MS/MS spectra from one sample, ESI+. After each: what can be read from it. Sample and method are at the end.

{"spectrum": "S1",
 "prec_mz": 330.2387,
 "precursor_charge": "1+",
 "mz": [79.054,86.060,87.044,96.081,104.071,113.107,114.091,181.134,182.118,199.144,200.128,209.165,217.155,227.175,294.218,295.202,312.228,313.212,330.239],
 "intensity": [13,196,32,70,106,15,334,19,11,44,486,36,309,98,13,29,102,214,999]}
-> Ion C16H32N3O4+, likely [M+H]+ of C16H31N3O4; structure open. Likely class: Carboxylic acids and derivatives. (p = 1.00). RT = 2.1 min.
Structure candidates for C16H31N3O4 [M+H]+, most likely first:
  NCCCCCC(=O)NCCCCCC(=O)NCCCC(=O)O (in silico) (0.21)
  other (0.79)
Peak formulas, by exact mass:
  86.060 = C4H8NO+
  87.044 = C4H7O2+
  96.081 = C6H10N+
  104.071 = C4H10NO2+
  114.091 = C6H12NO+
  199.144 = C10H19N2O2+
  200.128 = C10H18NO3+
  209.165 = C12H21N2O+
  217.155 = C10H21N2O3+
  227.175 = C12H23N2O2+
  295.202 = C16H27N2O3+ (loss of H2O + NH3)
  312.228 = C16H30N3O3+ (loss of H2O)
  313.212 = C16H29N2O4+ (loss of NH3)
  330.239 = precursor

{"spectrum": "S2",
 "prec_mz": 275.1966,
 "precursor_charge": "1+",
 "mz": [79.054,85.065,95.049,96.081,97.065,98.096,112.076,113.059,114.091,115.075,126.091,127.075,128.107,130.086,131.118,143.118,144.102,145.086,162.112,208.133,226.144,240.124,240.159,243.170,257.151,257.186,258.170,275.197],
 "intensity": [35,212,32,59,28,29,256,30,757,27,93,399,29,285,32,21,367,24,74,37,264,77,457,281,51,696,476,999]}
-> Ion C13H27N2O4+, likely [M+H]+ of C13H26N2O4; structure open. (p = 0.90). RT = 1.9 min.
Peak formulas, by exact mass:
  79.054 = C6H7+
  85.065 = C5H9O+
  95.049 = C6H7O+
  96.081 = C6H10N+
  112.076 = C6H10NO+
  114.091 = C6H12NO+
  126.091 = C7H12NO+
  127.075 = C7H11O2+
  130.086 = C6H12NO2+
  131.118 = C6H15N2O+
  144.102 = C7H14NO2+
  162.112 = C7H16NO3+
  208.133 = C12H18NO2+ (loss of CH9NO2)
  226.144 = C12H20NO3+ (loss of CH7NO)
  240.159 = C13H22NO3+ (loss of H2O + NH3)
  243.170 = C12H23N2O3+ (loss of CH4O)
  257.186 = C13H25N2O3+ (loss of H2O)
  258.170 = C13H24NO4+ (loss of NH3)
  275.197 = precursor

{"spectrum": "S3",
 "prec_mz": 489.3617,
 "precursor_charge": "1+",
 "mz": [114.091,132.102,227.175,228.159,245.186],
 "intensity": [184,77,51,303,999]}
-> Ion formula C24H49N4O6+; adduct and structure open. (p = 0.99). RT = 2.1 min.
Peak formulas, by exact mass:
  114.091 = C6H12NO+
  132.102 = C6H14NO2+
  227.175 = C12H23N2O2+
  228.159 = C12H22NO3+
  245.186 = C12H25N2O3+

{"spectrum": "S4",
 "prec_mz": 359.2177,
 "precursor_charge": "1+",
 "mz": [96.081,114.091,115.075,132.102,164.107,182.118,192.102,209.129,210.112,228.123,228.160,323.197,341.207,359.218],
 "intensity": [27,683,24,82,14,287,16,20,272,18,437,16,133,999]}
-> Ion C17H31N2O6+, likely [M+H]+ of C17H30N2O6; structure open. (p = 0.99). RT = 2.4 min.
Structure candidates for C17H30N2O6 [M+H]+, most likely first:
  O=C(O)CCCCCNC(=O)CCCCCNC(=O)CCCC(=O)O (in silico) (0.19)
  other (0.81)
Peak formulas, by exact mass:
  96.081 = C6H10N+
  114.091 = C6H12NO+
  132.102 = C6H14NO2+
  182.118 = C10H16NO2+
  210.112 = C11H16NO3+
  228.160 = C12H22NO3+
  341.207 = C17H29N2O5+ (loss of H2O)
  359.218 = precursor

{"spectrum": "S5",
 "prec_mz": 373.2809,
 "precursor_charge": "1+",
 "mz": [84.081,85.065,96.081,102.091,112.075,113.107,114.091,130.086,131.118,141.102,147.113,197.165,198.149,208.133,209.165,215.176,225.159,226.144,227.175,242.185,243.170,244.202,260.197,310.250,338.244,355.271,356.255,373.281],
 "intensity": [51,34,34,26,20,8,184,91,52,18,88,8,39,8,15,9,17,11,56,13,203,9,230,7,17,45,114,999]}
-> Ion C18H37N4O4+, likely [M+H]+ of C18H36N4O4; structure open. Likely class: Carboxylic acids and derivatives. (p = 0.99). RT = 2.0 min.
Peak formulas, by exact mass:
  84.081 = C5H10N+
  85.065 = C5H9O+
  96.081 = C6H10N+
  102.091 = C5H12NO+
  112.075 = C6H10NO+
  114.091 = C6H12NO+
  130.086 = C6H12NO2+
  131.118 = C6H15N2O+
  141.102 = C7H13N2O+
  147.113 = C6H15N2O2+
  198.149 = C11H20NO2+
  209.165 = C12H21N2O+
  215.176 = C11H23N2O2+
  225.159 = C12H21N2O2+
  226.144 = C12H20NO3+
  227.175 = C12H23N2O2+
  243.170 = C12H23N2O3+
  260.197 = C12H26N3O3+
  338.244 = C18H32N3O3+ (loss of H2O + NH3)
  355.271 = C18H35N4O3+ (loss of H2O)
  356.255 = C18H34N3O4+ (loss of NH3)
  373.281 = precursor

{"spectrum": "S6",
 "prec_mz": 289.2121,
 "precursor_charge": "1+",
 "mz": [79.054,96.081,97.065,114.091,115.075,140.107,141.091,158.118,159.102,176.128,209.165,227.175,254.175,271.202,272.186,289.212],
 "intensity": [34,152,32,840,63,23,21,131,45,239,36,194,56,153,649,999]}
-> Ion C14H29N2O4+, likely [M+H]+ of C14H28N2O4; structure open. (p = 0.99). RT = 2.3 min.
Structure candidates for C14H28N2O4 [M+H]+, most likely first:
  NCCCCCC(=O)NCCCCCC(=O)OCCO (in silico) (0.13)
  other (0.87)
Peak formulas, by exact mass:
  79.054 = C6H7+
  96.081 = C6H10N+
  114.091 = C6H12NO+
  115.075 = C6H11O2+
  158.118 = C8H16NO2+
  159.102 = C8H15O3+
  176.128 = C8H18NO3+
  209.165 = C12H21N2O+ (loss of C2H8O3)
  227.175 = C12H23N2O2+ (loss of C2H6O2)
  254.175 = C14H24NO3+ (loss of H2O + NH3)
  271.202 = C14H27N2O3+ (loss of H2O)
  272.186 = C14H26NO4+ (loss of NH3)
  289.212 = precursor

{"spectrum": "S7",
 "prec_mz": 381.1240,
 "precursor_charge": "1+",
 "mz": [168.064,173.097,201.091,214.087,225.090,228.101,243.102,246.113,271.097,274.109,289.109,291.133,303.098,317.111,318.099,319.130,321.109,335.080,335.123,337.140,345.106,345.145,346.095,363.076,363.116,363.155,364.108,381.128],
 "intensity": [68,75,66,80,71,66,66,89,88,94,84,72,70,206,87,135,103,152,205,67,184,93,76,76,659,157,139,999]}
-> Not annotated. RT = 1.9 min

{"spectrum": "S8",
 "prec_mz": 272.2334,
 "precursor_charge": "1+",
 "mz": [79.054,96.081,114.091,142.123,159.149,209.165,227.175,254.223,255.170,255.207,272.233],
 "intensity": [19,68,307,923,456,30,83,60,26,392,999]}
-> Ion C14H30N3O2+, likely [M+H]+ of C14H29N3O2; structure open. (p = 0.95). RT = 2.2 min.
Structure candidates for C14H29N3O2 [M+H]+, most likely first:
  CN(C)C(=O)CCCCCNC(=O)CCCCCN (in silico) (0.10)
  6-amino-N-[6-(ethylamino)-6-oxohexyl]hexanamide, CCNC(=O)CCCCCNC(=O)CCCCCN (0.09)
  other (0.81)
Peak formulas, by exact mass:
  96.081 = C6H10N+
  114.091 = C6H12NO+
  142.123 = C8H16NO+
  159.149 = C8H19N2O+
  227.175 = C12H23N2O2+ (loss of C2H7N)
  254.223 = C14H28N3O+ (loss of H2O)
  255.207 = C14H27N2O2+ (loss of NH3)
  272.233 = precursor

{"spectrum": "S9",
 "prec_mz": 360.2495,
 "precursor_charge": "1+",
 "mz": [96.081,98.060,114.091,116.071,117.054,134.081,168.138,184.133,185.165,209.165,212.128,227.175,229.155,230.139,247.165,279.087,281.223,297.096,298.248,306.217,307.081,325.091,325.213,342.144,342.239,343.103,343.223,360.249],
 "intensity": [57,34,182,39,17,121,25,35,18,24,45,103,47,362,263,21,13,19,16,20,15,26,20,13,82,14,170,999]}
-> Ion C17H34N3O5+, likely [M+H]+ of C17H33N3O5; structure open. (p = 0.97). RT = 2.0 min.
Peak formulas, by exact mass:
  96.081 = C6H10N+
  98.060 = C5H8NO+
  114.091 = C6H12NO+
  116.071 = C5H10NO2+
  117.054 = C5H9O3+
  134.081 = C5H12NO3+
  168.138 = C10H18NO+
  184.133 = C10H18NO2+
  185.165 = C10H21N2O+
  209.165 = C12H21N2O+
  212.128 = C11H18NO3+
  227.175 = C12H23N2O2+
  229.155 = C11H21N2O3+
  230.139 = C11H20NO4+
  247.165 = C11H23N2O4+
  298.248 = C16H32N3O2+ (loss of CH2O3)
  306.217 = C17H28N3O2+ (loss of 3 H2O)
  325.213 = C17H29N2O4+ (loss of H2O + NH3)
  342.239 = C17H32N3O4+ (loss of H2O)
  343.223 = C17H31N2O5+ (loss of NH3)
  360.249 = precursor

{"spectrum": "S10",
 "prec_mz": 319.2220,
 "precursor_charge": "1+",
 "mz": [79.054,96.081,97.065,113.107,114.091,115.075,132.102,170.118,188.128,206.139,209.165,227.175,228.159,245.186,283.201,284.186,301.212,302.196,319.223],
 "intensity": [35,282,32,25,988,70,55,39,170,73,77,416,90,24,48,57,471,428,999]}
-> Ion C15H31N2O5+, likely [M+H]+ of C15H30N2O5; structure open. Likely class: Fatty Acyls. (p = 0.96). RT = 2.1 min.
Structure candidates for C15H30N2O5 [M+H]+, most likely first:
  NCCCCCC(=O)NCCCCCC(=O)OCC(O)CO (in silico) (0.21)
  other (0.79)
Peak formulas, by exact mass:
  96.081 = C6H10N+
  114.091 = C6H12NO+
  115.075 = C6H11O2+
  132.102 = C6H14NO2+
  188.128 = C9H18NO3+
  206.139 = C9H20NO4+
  209.165 = C12H21N2O+
  227.175 = C12H23N2O2+ (loss of C3H8O3)
  228.159 = C12H22NO3+ (loss of C3H9NO2)
  283.201 = C15H27N2O3+ (loss of 2 H2O)
  284.186 = C15H26NO4+ (loss of H2O + NH3)
  301.212 = C15H29N2O4+ (loss of H2O)
  302.196 = C15H28NO5+ (loss of NH3)
  319.223 = precursor

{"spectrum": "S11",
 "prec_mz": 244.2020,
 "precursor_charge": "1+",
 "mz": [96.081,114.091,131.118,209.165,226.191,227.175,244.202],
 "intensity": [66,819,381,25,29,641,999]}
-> Ion formula C12H26N3O2+; adduct and structure open. (p = 1.00). RT = 1.2 min.
Peak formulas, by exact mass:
  96.081 = C6H10N+
  114.091 = C6H12NO+
  131.118 = C6H15N2O+
  227.175 = C12H23N2O2+ (loss of NH3)
  244.202 = precursor

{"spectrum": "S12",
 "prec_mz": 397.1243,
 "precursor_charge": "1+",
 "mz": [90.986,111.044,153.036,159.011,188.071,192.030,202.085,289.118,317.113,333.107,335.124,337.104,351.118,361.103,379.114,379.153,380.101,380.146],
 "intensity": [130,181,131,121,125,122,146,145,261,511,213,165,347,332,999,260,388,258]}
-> Ion formula C17H21N2O9+; adduct and structure open. (p = 0.91). RT = 1.1 min.
Peak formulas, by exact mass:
  111.044 = C6H7O2+
  188.071 = C11H10NO2+
  192.030 = C9H6NO4+
  202.085 = C12H12NO2+
  289.118 = C15H17N2O4+
  317.113 = C16H17N2O5+ (loss of CH4O4)
  333.107 = C16H17N2O6+ (loss of CH2O2 + H2O)
  335.124 = C16H19N2O6+ (loss of CH2O3)
  337.104 = C15H17N2O7+ (loss of C2H4O2)
  351.118 = C16H19N2O7+ (loss of CH2O2)
  361.103 = C17H17N2O7+ (loss of 2 H2O)
  379.114 = C17H19N2O8+ (loss of H2O)

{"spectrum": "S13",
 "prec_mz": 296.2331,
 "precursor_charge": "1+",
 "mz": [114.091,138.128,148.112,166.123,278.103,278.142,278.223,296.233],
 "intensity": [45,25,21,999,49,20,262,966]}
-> Ion formula C16H30N3O2+; adduct and structure open. (p = 0.95). RT = 2.0 min.
Peak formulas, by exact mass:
  114.091 = C6H12NO+
  166.123 = C10H16NO+
  278.223 = C16H28N3O+ (loss of H2O)
  296.233 = precursor

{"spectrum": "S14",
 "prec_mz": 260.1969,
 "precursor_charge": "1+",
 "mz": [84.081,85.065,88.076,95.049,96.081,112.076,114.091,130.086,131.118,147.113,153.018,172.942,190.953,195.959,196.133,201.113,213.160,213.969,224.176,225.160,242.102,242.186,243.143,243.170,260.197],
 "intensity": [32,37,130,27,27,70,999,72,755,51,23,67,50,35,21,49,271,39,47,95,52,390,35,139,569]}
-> Ion C12H26N3O3+, likely [M+H]+ of C12H25N3O3; structure open. (p = 0.88). RT = 0.9 min.
Peak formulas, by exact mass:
  88.076 = C4H10NO+
  112.076 = C6H10NO+
  114.091 = C6H12NO+
  130.086 = C6H12NO2+
  131.118 = C6H15N2O+
  147.113 = C6H15N2O2+
  213.160 = C11H21N2O2+ (loss of CH5NO)
  224.176 = C12H22N3O+ (loss of 2 H2O)
  225.160 = C12H21N2O2+ (loss of H2O + NH3)
  242.186 = C12H24N3O2+ (loss of H2O)
  243.170 = C12H23N2O3+ (loss of NH3)
  260.197 = precursor

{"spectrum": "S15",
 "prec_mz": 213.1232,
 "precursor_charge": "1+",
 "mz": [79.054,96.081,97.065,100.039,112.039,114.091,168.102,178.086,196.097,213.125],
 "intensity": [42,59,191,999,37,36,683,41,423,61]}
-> Ion C10H17N2O3+, likely [M+H]+ of C10H16N2O3; structure open. (p = 0.73). RT = 2.3 min.
Peak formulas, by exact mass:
  79.054 = C6H7+
  96.081 = C6H10N+
  97.065 = C6H9O+
  100.039 = C4H6NO2+
  168.102 = C9H14NO2+ (loss of CH3NO)
  178.086 = C10H12NO2+ (loss of H2O + NH3)
  196.097 = C10H14NO3+ (loss of NH3)
  213.125 = precursor

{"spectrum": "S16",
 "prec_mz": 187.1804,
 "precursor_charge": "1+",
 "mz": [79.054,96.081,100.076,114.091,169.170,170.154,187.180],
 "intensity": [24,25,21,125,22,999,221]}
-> Ion C10H23N2O+, likely [M+H]+ of C10H22N2O; structure open. (p = 0.96). RT = 2.4 min.
Peak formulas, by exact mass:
  114.091 = C6H12NO+ (loss of C4H11N)
  170.154 = C10H20NO+ (loss of NH3)
  187.180 = precursor

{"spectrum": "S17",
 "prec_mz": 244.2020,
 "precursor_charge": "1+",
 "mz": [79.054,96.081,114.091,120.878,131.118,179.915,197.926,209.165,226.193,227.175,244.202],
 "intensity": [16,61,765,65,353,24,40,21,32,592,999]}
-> Ion formula C12H26N3O2+; adduct and structure open. (p = 1.00). RT = 0.8 min.
Peak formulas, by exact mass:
  96.081 = C6H10N+
  114.091 = C6H12NO+
  131.118 = C6H15N2O+
  226.193 = C12H24N3O+ (loss of H2O)
  227.175 = C12H23N2O2+ (loss of NH3)
  244.202 = precursor

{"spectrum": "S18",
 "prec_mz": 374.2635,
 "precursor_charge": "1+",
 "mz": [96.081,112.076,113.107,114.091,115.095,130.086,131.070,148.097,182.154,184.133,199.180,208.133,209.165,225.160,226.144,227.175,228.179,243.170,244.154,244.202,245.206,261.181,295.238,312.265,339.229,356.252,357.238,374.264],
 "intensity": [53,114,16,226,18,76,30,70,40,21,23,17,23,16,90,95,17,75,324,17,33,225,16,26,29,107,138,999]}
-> Ion C18H36N3O5+, likely [M+H]+ of C18H35N3O5; structure open. (p = 0.97). RT = 2.2 min.
Structure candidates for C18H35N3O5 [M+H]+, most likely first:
  6-amino-7-(6-aminohexanoylamino)dodecanedioic acid, NCCCCCC(=O)NC(CCCCC(=O)O)C(N)CCCCC(=O)O (0.12)
  NCCCCCC(=O)NCCCCCC(=O)NCCCC(O)CC(=O)O (in silico) (0.06)
  other (0.82)
Peak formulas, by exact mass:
  96.081 = C6H10N+
  112.076 = C6H10NO+
  113.107 = C6H13N2+
  114.091 = C6H12NO+
  130.086 = C6H12NO2+
  131.070 = C6H11O3+
  148.097 = C6H14NO3+
  182.154 = C11H20NO+
  184.133 = C10H18NO2+
  199.180 = C11H23N2O+
  209.165 = C12H21N2O+
  225.160 = C12H21N2O2+
  226.144 = C12H20NO3+
  227.175 = C12H23N2O2+
  243.170 = C12H23N2O3+
  244.154 = C12H22NO4+
  244.202 = C12H26N3O2+
  261.181 = C12H25N2O4+
  295.238 = C17H31N2O2+ (loss of CH5NO3)
  312.265 = C17H34N3O2+ (loss of CH2O3)
  339.229 = C18H31N2O4+ (loss of H2O + NH3)
  357.238 = C18H33N2O5+ (loss of NH3)
  374.264 = precursor

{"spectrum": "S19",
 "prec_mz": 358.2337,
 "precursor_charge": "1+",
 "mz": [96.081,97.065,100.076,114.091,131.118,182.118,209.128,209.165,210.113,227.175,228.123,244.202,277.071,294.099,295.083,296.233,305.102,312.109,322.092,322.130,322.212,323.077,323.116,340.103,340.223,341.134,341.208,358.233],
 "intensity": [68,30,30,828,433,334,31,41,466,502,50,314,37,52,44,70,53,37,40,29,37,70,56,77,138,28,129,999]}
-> Ion C17H32N3O5+, likely [M+H]+ of C17H31N3O5; structure open. (p = 0.87). RT = 1.9 min.
Peak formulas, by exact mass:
  96.081 = C6H10N+
  114.091 = C6H12NO+
  131.118 = C6H15N2O+
  182.118 = C10H16NO2+
  209.165 = C12H21N2O+
  210.113 = C11H16NO3+
  227.175 = C12H23N2O2+
  228.123 = C11H18NO4+
  244.202 = C12H26N3O2+
  296.233 = C16H30N3O2+ (loss of CH2O3)
  322.212 = C17H28N3O3+ (loss of 2 H2O)
  340.223 = C17H30N3O4+ (loss of H2O)
  341.208 = C17H29N2O5+ (loss of NH3)
  358.233 = precursor

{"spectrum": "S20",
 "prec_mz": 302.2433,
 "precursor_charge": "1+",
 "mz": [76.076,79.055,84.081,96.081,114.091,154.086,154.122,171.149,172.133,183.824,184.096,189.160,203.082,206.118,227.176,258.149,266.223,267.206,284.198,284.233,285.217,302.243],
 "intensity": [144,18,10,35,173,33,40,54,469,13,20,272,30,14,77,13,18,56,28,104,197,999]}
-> Ion C15H32N3O3+, likely [M+H]+ of C15H31N3O3; structure open. (p = 0.97). RT = 1.9 min.
Peak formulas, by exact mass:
  76.076 = C3H10NO+
  96.081 = C6H10N+
  114.091 = C6H12NO+
  154.086 = C8H12NO2+
  154.122 = C9H16NO+
  171.149 = C9H19N2O+
  172.133 = C9H18NO2+
  189.160 = C9H21N2O2+
  227.176 = C12H23N2O2+ (loss of C3H9NO)
  267.206 = C15H27N2O2+ (loss of H2O + NH3)
  284.233 = C15H30N3O2+ (loss of H2O)
  285.217 = C15H29N2O3+ (loss of NH3)
  302.243 = precursor

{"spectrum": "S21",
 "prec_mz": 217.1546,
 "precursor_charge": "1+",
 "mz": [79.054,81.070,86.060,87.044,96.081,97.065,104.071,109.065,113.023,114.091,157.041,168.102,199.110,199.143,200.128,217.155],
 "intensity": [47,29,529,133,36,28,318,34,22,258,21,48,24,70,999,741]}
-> Ion C10H21N2O3+, likely [M+H]+ of C10H20N2O3; structure open. Likely class: Carboxylic acids and derivatives. (p = 0.99). RT = 0.9 min.
Structure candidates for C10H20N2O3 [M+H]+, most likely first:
  4-(6-aminohexanoylamino)butanoic acid, NCCCCCC(=O)NCCCC(=O)O (in silico) (0.17)
  other (0.83)
Peak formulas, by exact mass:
  79.054 = C6H7+
  86.060 = C4H8NO+
  87.044 = C4H7O2+
  104.071 = C4H10NO2+
  114.091 = C6H12NO+
  168.102 = C9H14NO2+ (loss of CH7NO)
  199.143 = C10H19N2O2+ (loss of H2O)
  200.128 = C10H18NO3+ (loss of NH3)
  217.155 = precursor

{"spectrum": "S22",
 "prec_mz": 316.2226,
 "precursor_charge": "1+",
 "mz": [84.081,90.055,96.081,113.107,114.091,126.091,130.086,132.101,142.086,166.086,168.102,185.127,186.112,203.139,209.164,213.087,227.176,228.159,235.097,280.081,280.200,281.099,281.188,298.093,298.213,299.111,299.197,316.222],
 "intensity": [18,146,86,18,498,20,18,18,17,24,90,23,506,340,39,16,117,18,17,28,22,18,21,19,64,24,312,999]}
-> Ion C15H30N3O4+, likely [M+H]+ of C15H29N3O4; structure open. Likely class: Carboxylic acids and derivatives. (p = 0.96). RT = 2.0 min.
Structure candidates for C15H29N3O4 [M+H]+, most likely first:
  NCCCCCC(=O)NCCCCCC(=O)NCCC(=O)O (in silico) (0.21)
  other (0.79)
Peak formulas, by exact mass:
  90.055 = C3H8NO2+
  96.081 = C6H10N+
  114.091 = C6H12NO+
  166.086 = C9H12NO2+
  168.102 = C9H14NO2+
  186.112 = C9H16NO3+
  203.139 = C9H19N2O3+
  209.164 = C12H21N2O+
  227.176 = C12H23N2O2+ (loss of C3H7NO2)
  298.213 = C15H28N3O3+ (loss of H2O)
  299.197 = C15H27N2O4+ (loss of NH3)
  316.222 = precursor

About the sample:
Source given for the study: environmental samples
MS platform: Q Exactive
Study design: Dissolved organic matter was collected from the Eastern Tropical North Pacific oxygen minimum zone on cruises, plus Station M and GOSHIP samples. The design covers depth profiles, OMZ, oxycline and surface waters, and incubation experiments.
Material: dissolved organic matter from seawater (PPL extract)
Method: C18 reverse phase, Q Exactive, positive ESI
Extract: solid phase extraction (PPL), methanol
Title: Lab ETNP 2017 and 2018
